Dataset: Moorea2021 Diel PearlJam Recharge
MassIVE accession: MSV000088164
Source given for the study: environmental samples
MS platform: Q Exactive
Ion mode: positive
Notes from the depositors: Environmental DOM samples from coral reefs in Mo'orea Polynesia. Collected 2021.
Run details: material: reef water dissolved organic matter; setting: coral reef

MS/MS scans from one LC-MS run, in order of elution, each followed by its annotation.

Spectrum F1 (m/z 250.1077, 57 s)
(83.049, 1) <C5H7O+>
(85.029, 1) <C4H5O2+>
(89.060, 5) <C4H9O2+>
(103.039, 1) <C4H7O3+>
(111.045, 1) <C6H7O2+>
(114.055, 1) <C5H8NO2+>
(115.039, 1) <C5H7O3+>
(115.075, 1) <C6H11O2+>
(126.055, 1) <C6H8NO2+>
(127.039, 1) <C6H7O3+>
(138.055, 1) <C7H8NO2+>
(140.071, 1) <C7H10NO2+>
(141.055, 1) <C7H9O3+>
(146.097, 1) <C10H12N+>
(168.066, 1) <C8H10NO3+ (loss of C5H6O)>
(186.091, 1) <C12H12NO+ (loss of CH2O2 + H2O)>
(188.107, 2) <C12H14NO+ (loss of CH2O3)>
(190.086, 1) <C11H12NO2+ (loss of C2H4O2)>
(204.102, 4) <C12H14NO2+ (loss of CH2O2)>
(206.117, 1) <C12H16NO2+ (loss of CO2)>
(208.956, 1)
(214.087, 1) <C13H12NO2+ (loss of 2 H2O)>
(226.922, 1)
(232.097, 5) <C13H14NO3+ (loss of H2O)>
(232.117, 1)
(232.136, 1)
(233.097, 1)
(250.108, 100) <precursor>
ID: Composition C13H16NO4+; not identified further. Estimated probability 0.99.

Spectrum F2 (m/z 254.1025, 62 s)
(89.060, 34) <C4H9O2+>
(96.081, 3)
(149.024, 100) <C8H5O3+>
(190.086, 3)
(190.123, 2)
(194.116, 5)
(195.112, 6)
(208.134, 4)
(218.081, 3)
(223.108, 3)
(236.091, 9) <C12H14NO4+ (loss of H2O)>
(236.126, 4)
(237.076, 4)
(254.103, 5) <precursor>
ID: Composition C12H16NO5+; not identified further. Estimated probability 0.99.
Chance of each structure for C12H12O5 [M+NH4]+: O=C1OCCOCCOC(=O)c2ccccc21, p=0.23; something else, p=0.77

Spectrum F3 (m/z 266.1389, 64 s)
(95.049, 1) <C6H7O+>
(97.065, 1) <C6H9O+>
(111.044, 3) <C6H7O2+>
(115.076, 2) <C6H11O2+>
(124.076, 1) <C7H10NO+>
(129.055, 1) <C6H9O3+>
(143.070, 2) <C7H11O3+>
(148.043, 1)
(150.091, 1) <C9H12NO+>
(155.071, 1) <C8H11O3+>
(161.081, 2) <C7H13O4+>
(173.081, 1) <C8H13O4+ (loss of C6H7N)>
(185.044, 1)
(187.097, 1) <C9H15O4+ (loss of C5H5N)>
(194.118, 4) <C11H16NO2+ (loss of C3H4O2)>
(206.118, 2) <C12H16NO2+ (loss of C2H4O2)>
(208.097, 1) <C11H14NO3+ (loss of C3H6O)>
(217.107, 3)
(220.134, 1) <C13H18NO2+ (loss of CH2O2)>
(230.118, 1) <C14H16NO2+ (loss of 2 H2O)>
(234.134, 1)
(238.106, 1)
(248.093, 2)
(248.107, 1)
(248.129, 2) <C14H18NO3+ (loss of H2O)>
(248.149, 1)
(249.091, 1)
(266.140, 100) <precursor>
ID: Composition C14H20NO4+; not identified further. Estimated probability 0.99.

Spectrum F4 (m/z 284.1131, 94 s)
(80.050, 3) <C5H6N+>
(147.080, 3) <C10H11O+>
(151.075, 4) <C9H11O2+>
(163.076, 3) <C10H11O2+>
(164.071, 4) <C9H10NO2+>
(165.091, 4) <C10H13O2+>
(174.092, 3) <C11H12NO+>
(175.075, 9) <C11H11O2+>
(178.086, 10) <C10H12NO2+>
(192.066, 4) <C10H10NO3+ (loss of C3H8O3)>
(192.102, 4) <C11H14NO2+ (loss of C2H4O4)>
(193.086, 4) <C11H13O3+ (loss of C2H5NO3)>
(194.118, 6) <C11H16NO2+ (loss of C2H2O4)>
(202.086, 4) <C12H12NO2+ (loss of CH6O4)>
(206.081, 4) <C11H12NO3+ (loss of C2H6O3)>
(210.077, 8) <C10H12NO4+ (loss of C3H6O2)>
(220.062, 3) <C11H10NO4+ (loss of C2H8O2)>
(220.097, 9) <C12H14NO3+ (loss of CH2O2 + H2O)>
(222.077, 3) <C11H12NO4+ (loss of C2H6O2)>
(222.113, 4) <C12H16NO3+ (loss of CH2O3)>
(224.091, 15) <C11H14NO4+ (loss of C2H4O2)>
(238.108, 28) <C12H16NO4+ (loss of CH2O2)>
(238.145, 3)
(239.102, 4)
(248.091, 17) <C13H14NO4+ (loss of 2 H2O)>
(266.101, 19)
(267.097, 4)
(284.113, 100) <precursor>
ID: Likely formula C13H17NO6 ([M+H]+, ion C13H18NO6+). Estimated probability 0.95.
Chance of each structure for C13H17NO6 [M+H]+: CC(=CC=CC(=O)O)C1CNC(C(=O)O)C1CC(=O)O (in silico), p=0.10; O=C(O)CC12OC3C=CCCOC3C1CNC2C(=O)O, p=0.03; something else, p=0.87

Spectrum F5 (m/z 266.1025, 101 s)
(111.044, 4) <C6H7O2+>
(115.076, 3)
(129.055, 3)
(138.128, 9)
(143.070, 4)
(155.071, 2)
(160.076, 3)
(161.081, 5) <C7H13O4+>
(174.092, 9) <C11H12NO+ (loss of C2H4O4)>
(176.107, 3)
(187.096, 4)
(188.071, 8) <C11H10NO2+ (loss of C2H6O3)>
(189.079, 2)
(202.086, 14) <C12H12NO2+ (loss of CH2O2 + H2O)>
(204.102, 6) <C12H14NO2+ (loss of CH2O3)>
(217.107, 6)
(220.097, 17) <C12H14NO3+ (loss of CH2O2)>
(230.081, 5) <C13H12NO3+ (loss of 2 H2O)>
(248.092, 100) <C13H14NO4+ (loss of H2O)>
(248.165, 2)
(266.102, 71) <precursor>
ID: Likely formula C13H15NO5 ([M+H]+, ion C13H16NO5+). Estimated probability 0.88.

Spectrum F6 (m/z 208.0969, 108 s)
(147.068, 4)
(148.076, 4)
(162.091, 16) <C10H12NO+ (loss of CH2O2)>
(190.086, 100) <C11H12NO2+ (loss of H2O)>
(190.122, 3)
(193.096, 8)
(208.097, 95) <precursor>
ID: Likely formula C11H13NO3 ([M+H]+, ion C11H14NO3+). Estimated probability 0.75.

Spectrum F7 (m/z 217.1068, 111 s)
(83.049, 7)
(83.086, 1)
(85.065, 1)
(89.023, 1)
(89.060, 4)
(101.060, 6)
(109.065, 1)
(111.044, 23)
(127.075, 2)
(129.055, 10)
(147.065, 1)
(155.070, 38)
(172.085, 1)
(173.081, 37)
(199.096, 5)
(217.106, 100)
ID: No annotation.

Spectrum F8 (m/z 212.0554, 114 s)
(89.060, 13)
(120.045, 3) <C7H6NO+ (loss of C2H4O4)>
(132.045, 3)
(133.086, 6)
(150.055, 6) <C8H8NO2+ (loss of CH2O3)>
(153.055, 3) <C8H9O3+ (loss of CHNO2)>
(194.045, 67) <C9H8NO4+ (loss of H2O)>
(194.082, 2)
(194.116, 2)
(195.123, 9)
(212.056, 100) <precursor>
ID: Likely formula C9H9NO5 ([M+H]+, ion C9H10NO5+). Estimated probability 0.77.

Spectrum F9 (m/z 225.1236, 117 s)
(98.097, 3)
(133.076, 100) <C8H9N2+ (loss of C3H8O3)>
(134.060, 7) <C8H8NO+ (loss of C3H9NO2)>
(175.087, 53) <C10H11N2O+ (loss of CH6O2)>
(193.098, 6) <C10H13N2O2+ (loss of CH4O)>
(207.113, 8) <C11H15N2O2+ (loss of H2O)>
(225.124, 23) <precursor>
ID: Likely formula C11H16N2O3 ([M+H]+, ion C11H17N2O3+). Class: Benzene and substituted derivatives. Estimated probability 0.90.

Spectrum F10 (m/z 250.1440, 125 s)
(94.065, 1) <C6H8N+>
(96.081, 1)
(97.065, 1)
(98.060, 1) <C5H8NO+>
(111.044, 1) <C6H7O2+>
(122.060, 1) <C7H8NO+>
(124.076, 1) <C7H10NO+>
(126.091, 2) <C7H12NO+>
(140.070, 1) <C7H10NO2+>
(154.086, 20) <C8H12NO2+ (loss of C6H8O)>
(160.207, 1)
(163.086, 1)
(176.107, 1)
(188.037, 2)
(190.086, 1) <C11H12NO2+ (loss of C3H8O)>
(190.122, 1) <C12H16NO+ (loss of C2H4O2)>
(204.102, 1) <C12H14NO2+ (loss of C2H6O)>
(205.064, 2)
(205.096, 1)
(206.116, 1)
(214.122, 1) <C14H16NO+ (loss of 2 H2O)>
(215.092, 1)
(218.058, 5)
(227.883, 1)
(232.097, 5)
(232.132, 4)
(233.129, 1)
(250.144, 100) <precursor>
ID: Composition C14H20NO3+; not identified further. Estimated probability 0.99.

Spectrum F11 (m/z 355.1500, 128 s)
(95.049, 3) <C6H7O+>
(111.044, 12) <C6H7O2+>
(157.101, 5) <C12H13+>
(199.074, 4)
(223.108, 7) <C11H15N2O3+>
(230.083, 3)
(235.109, 8) <C12H15N2O3+>
(247.108, 4) <C13H15N2O3+>
(263.102, 3)
(273.121, 4) <C12H19NO6+•>
(281.114, 40) <C13H17N2O5+ (loss of C3H6O2)>
(291.098, 5) <C14H15N2O5+ (loss of C2H8O2)>
(291.131, 4)
(292.122, 3)
(293.117, 4)
(293.150, 18) <C15H21N2O4+ (loss of CH2O3)>
(309.108, 5) <C14H17N2O6+ (loss of C2H6O)>
(309.144, 3)
(310.131, 6)
(319.092, 9)
(319.130, 22) <C16H19N2O5+ (loss of 2 H2O)>
(320.078, 5)
(320.117, 4)
(337.103, 15)
(337.140, 29) <C16H21N2O6+ (loss of H2O)>
(338.087, 3)
(338.126, 6)
(355.151, 100) <precursor>
ID: Likely formula C16H22N2O7 ([M+H]+, ion C16H23N2O7+). Estimated probability 0.77.

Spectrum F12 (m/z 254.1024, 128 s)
(87.044, 5) <C4H7O2+>
(89.060, 33) <C4H9O2+>
(110.060, 2)
(138.055, 2)
(149.024, 100) <C8H5O3+>
(190.086, 6) <C11H12NO2+ (loss of CH2O2 + H2O)>
(194.118, 3)
(208.061, 4) <C10H10NO4+ (loss of C2H6O)>
(208.097, 3)
(210.150, 2)
(218.082, 4) <C12H12NO3+ (loss of 2 H2O)>
(236.057, 6)
(236.092, 21) <C12H14NO4+ (loss of H2O)>
(236.128, 4)
(236.165, 6)
(237.076, 5) <C12H13O5+ (loss of NH3)>
(237.123, 2)
(254.101, 22) <precursor>
ID: Composition C12H16NO5+; not identified further. Estimated probability 0.99.
Chance of each structure for C12H12O5 [M+NH4]+: O=C1OCCOCCOC(=O)c2ccccc21, p=0.23; something else, p=0.77

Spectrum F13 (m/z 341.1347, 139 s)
(109.065, 14) <C7H9O+>
(124.076, 12) <C7H10NO+>
(137.060, 12) <C8H9O2+>
(154.050, 9) <C7H8NO3+>
(189.091, 12) <C12H13O2+>
(210.076, 9) <C10H12NO4+>
(218.081, 12) <C12H12NO3+>
(218.118, 11) <C13H16NO2+>
(232.097, 16) <C13H14NO3+>
(234.113, 13) <C13H16NO3+>
(236.091, 11) <C12H14NO4+>
(260.093, 17) <C14H14NO4+ (loss of CH7NO3)>
(261.122, 9)
(277.120, 25)
(278.101, 28)
(279.134, 10) <C14H19N2O4+ (loss of CH2O3)>
(295.090, 9)
(295.127, 16)
(296.114, 24) <C14H18NO6+ (loss of CH3NO)>
(305.074, 9)
(305.112, 33)
(305.148, 11)
(306.097, 33) <C15H16NO6+ (loss of H2O + NH3)>
(323.085, 12)
(323.124, 91) <C15H19N2O6+ (loss of H2O)>
(323.161, 15)
(324.106, 38)
(341.134, 100) <precursor>
ID: Composition C15H21N2O7+; not identified further. Estimated probability 0.99.

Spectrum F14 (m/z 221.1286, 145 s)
(91.054, 1)
(93.070, 1)
(107.085, 1)
(133.101, 2) <C10H13+ (loss of C2H4N2O2)>
(135.081, 1)
(146.084, 6) <C9H10N2+•>
(147.081, 1)
(157.050, 1)
(161.096, 1)
(175.087, 1)
(175.123, 22) <C11H15N2+ (loss of CH2O2)>
(176.071, 2)
(176.106, 2)
(177.102, 2)
(177.139, 2)
(188.095, 2)
(193.134, 9) <C11H17N2O+ (loss of CO)>
(203.118, 46) <C12H15N2O+ (loss of H2O)>
(204.102, 3) <C12H14NO2+ (loss of NH3)>
(221.129, 100) <precursor>
ID: Composition C12H17N2O2+; not identified further. Estimated probability 1.00.

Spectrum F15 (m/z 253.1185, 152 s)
(83.049, 6) <C5H7O+>
(99.044, 12) <C5H7O2+>
(101.060, 16) <C5H9O2+>
(108.080, 5) <C7H10N+>
(111.044, 12) <C6H7O2+>
(119.086, 6) <C9H11+>
(124.076, 8) <C7H10NO+>
(125.023, 6) <C6H5O3+>
(129.055, 9) <C6H9O3+>
(139.039, 9) <C7H7O3+>
(143.070, 6) <C7H11O3+>
(147.080, 6) <C10H11O+>
(151.087, 10) <C8H11N2O+>
(152.071, 6) <C8H10NO2+>
(161.071, 32) <C9H9N2O+ (loss of C3H8O3)>
(189.090, 5)
(190.085, 6)
(193.098, 34) <C10H13N2O2+ (loss of C2H4O2)>
(203.082, 69) <C11H11N2O2+ (loss of CH6O2)>
(207.114, 9) <C11H15N2O2+ (loss of CH2O2)>
(208.097, 16) <C11H14NO3+ (loss of CH3NO)>
(209.128, 8) <C11H17N2O2+ (loss of CO2)>
(218.081, 5) <C12H12NO3+ (loss of H2O + NH3)>
(235.108, 100) <C12H15N2O3+ (loss of H2O)>
(235.144, 14)
(236.092, 19) <C12H14NO4+ (loss of NH3)>
(236.128, 6)
(253.120, 51) <precursor>
ID: Likely formula C12H16N2O4 ([M+H]+, ion C12H17N2O4+). Estimated probability 0.95.

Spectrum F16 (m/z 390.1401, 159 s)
(159.080, 16) <C11H11O+>
(175.075, 19) <C11H11O2+>
(191.070, 18) <C11H11O3+>
(201.092, 16) <C13H13O2+>
(203.070, 20) <C12H11O3+>
(217.086, 26) <C13H13O3+>
(229.087, 16) <C14H13O3+>
(231.103, 16) <C14H15O3+>
(245.081, 22) <C14H13O4+>
(247.097, 26) <C14H15O4+>
(249.076, 24) <C13H13O5+>
(263.092, 26) <C14H15O5+>
(273.076, 26) <C15H13O5+>
(273.112, 21)
(281.103, 18) <C14H17O6+>
(291.087, 64) <C15H15O6+ (loss of CH9NO4)>
(291.123, 22)
(301.107, 21)
(309.097, 82) <C15H17O7+ (loss of CH7NO3)>
(309.132, 17)
(319.081, 38) <C16H15O7+ (loss of H9NO3)>
(319.118, 32)
(327.108, 37) <C15H19O8+ (loss of CH5NO2)>
(337.092, 86) <C16H17O8+ (loss of 2 H2O + NH3)>
(337.129, 49)
(355.103, 100) <C16H19O9+ (loss of H2O + NH3)>
(355.140, 28)
(373.110, 31)
ID: Likely formula C16H20O10 ([M+NH4]+, ion C16H24NO10+). Estimated probability 0.99.

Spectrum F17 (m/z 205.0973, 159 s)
(118.065, 8) <C8H8N+ (loss of C3H5NO2)>
(132.081, 4) <C9H10N+ (loss of C2H3NO2)>
(144.081, 11) <C10H10N+ (loss of CH3NO2)>
(146.060, 69) <C9H8NO+ (loss of C2H5NO)>
(159.092, 7) <C10H11N2+ (loss of CH2O2)>
(170.060, 4) <C11H8NO+ (loss of H2O + NH3)>
(187.124, 3)
(188.071, 100) <C11H10NO2+ (loss of NH3)>
(205.099, 4) <precursor>
ID: Neutral formula C11H12N2O2 ([M+H]+); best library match Tryptophan, SMILES NC(Cc1c[nH]c2ccccc12)C(=O)O. The spectrum does not separate it from O=C(O)CNCc1c[nH]c2ccccc12. Compound class: Indoles and derivatives.

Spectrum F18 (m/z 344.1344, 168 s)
(84.081, 18)
(159.081, 25) <C11H11O+>
(173.096, 24) <C12H13O+>
(175.076, 20) <C11H11O2+>
(189.091, 24) <C12H13O2+>
(191.106, 19) <C12H15O2+>
(201.091, 21) <C13H13O2+>
(217.085, 26) <C13H13O3+>
(219.102, 25) <C13H15O3+>
(235.097, 22) <C13H15O4+>
(236.092, 19) <C12H14NO4+>
(245.081, 35) <C14H13O4+ (loss of CH9NO4)>
(245.118, 21)
(262.109, 22)
(263.091, 60)
(263.128, 25)
(273.076, 22) <C15H13O5+ (loss of H9NO3)>
(273.113, 25)
(281.104, 44)
(291.087, 51) <C15H15O6+ (loss of 2 H2O + NH3)>
(291.123, 48)
(298.130, 20) <C14H20NO6+ (loss of CH2O2)>
(308.113, 32) <C15H18NO6+ (loss of 2 H2O)>
(309.098, 100) <C15H17O7+ (loss of H2O + NH3)>
(309.134, 47)
(326.123, 33) <C15H20NO7+ (loss of H2O)>
(327.109, 79)
(327.145, 26)
ID: Composition C15H22NO8+; not identified further. Estimated probability 1.00.

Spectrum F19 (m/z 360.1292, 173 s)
(147.081, 15) <C10H11O+>
(159.080, 18) <C11H11O+>
(173.096, 15) <C12H13O+>
(189.090, 30) <C12H13O2+>
(205.086, 24) <C12H13O3+>
(215.107, 22) <C14H15O2+>
(217.087, 16) <C13H13O3+>
(219.102, 18) <C13H15O3+>
(233.082, 36) <C13H13O4+>
(233.118, 17) <C14H17O3+>
(235.097, 19) <C13H15O4+>
(243.102, 23)
(251.092, 24) <C13H15O5+>
(261.076, 38) <C14H13O5+ (loss of CH9NO4)>
(261.113, 37)
(265.071, 19) <C13H13O6+ (loss of C2H9NO3)>
(271.099, 17)
(279.087, 63) <C14H15O6+ (loss of CH7NO3)>
(279.122, 34)
(289.071, 19) <C15H13O6+ (loss of H9NO3)>
(289.107, 44)
(297.097, 46) <C14H17O7+ (loss of CH5NO2)>
(307.081, 64) <C15H15O7+ (loss of 2 H2O + NH3)>
(307.118, 61)
(325.092, 100) <C15H17O8+ (loss of H2O + NH3)>
(325.129, 74)
(343.103, 46) <C15H19O9+ (loss of NH3)>
(343.140, 25)
ID: Likely formula C15H18O9 ([M+NH4]+, ion C15H22NO9+). Estimated probability 0.98.

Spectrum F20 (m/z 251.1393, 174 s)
(91.054, 1)
(105.070, 2) <C8H9+>
(123.080, 2)
(124.075, 1)
(135.092, 2) <C8H11N2+>
(138.091, 1)
(145.101, 2)
(152.071, 5) <C8H10NO2+ (loss of C5H9NO)>
(159.081, 1)
(161.096, 2)
(177.090, 2)
(178.124, 2)
(187.123, 2)
(188.107, 2)
(189.091, 2) <C12H13O2+ (loss of CH6N2O)>
(189.140, 1)
(191.119, 1)
(200.094, 2)
(206.081, 2)
(206.118, 3) <C12H16NO2+ (loss of CH3NO)>
(207.112, 2)
(215.084, 2)
(215.118, 50) <C13H15N2O+ (loss of 2 H2O)>
(233.096, 6)
(233.129, 40) <C13H17N2O2+ (loss of H2O)>
(234.076, 1)
(234.113, 7) <C13H16NO3+ (loss of NH3)>
(251.140, 100) <precursor>
ID: Likely formula C13H18N2O3 ([M+H]+, ion C13H19N2O3+). Estimated probability 0.72.
